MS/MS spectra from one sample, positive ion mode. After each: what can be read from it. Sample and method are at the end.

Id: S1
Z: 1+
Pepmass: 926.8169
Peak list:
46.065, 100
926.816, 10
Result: Ion formula C59H108NO6+; adduct and structure open. Class: Glycerolipids. (p = 0.95).

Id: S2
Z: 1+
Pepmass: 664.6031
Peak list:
85.100, 3
95.085, 2
135.116, 6 = C10H15+
161.131, 12 = C12H17+
203.176, 4
205.192, 5
215.174, 2
217.190, 2
231.208, 2
247.240, 2
257.226, 2
259.239, 3
369.350, 100 = C27H45+
370.352, 12
608.394, 3
Result: Level 3: CE 18:3 | C45H74O2 | [M+NH4]+.

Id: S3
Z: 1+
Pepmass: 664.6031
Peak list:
71.086, 3
83.087, 7
95.085, 3
135.116, 7 = C10H15+
145.104, 4
147.116, 5 = C11H15+
159.121, 3
161.131, 9 = C12H17+
165.164, 3
203.174, 4
219.207, 3
247.240, 3
257.228, 4
259.239, 3
288.273, 4
299.273, 4
367.334, 4
369.351, 100 = C27H45+
370.353, 12
552.348, 3
608.395, 11
629.291, 3
Result: Fragments are those of a cholesteryl ester. Mass fits CE 18:3, C45H74O2, as [M+NH4]+.

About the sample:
Organism or sample type: Homo sapiens
Acquired on: 6545 Q-TOF LC/MS
Title: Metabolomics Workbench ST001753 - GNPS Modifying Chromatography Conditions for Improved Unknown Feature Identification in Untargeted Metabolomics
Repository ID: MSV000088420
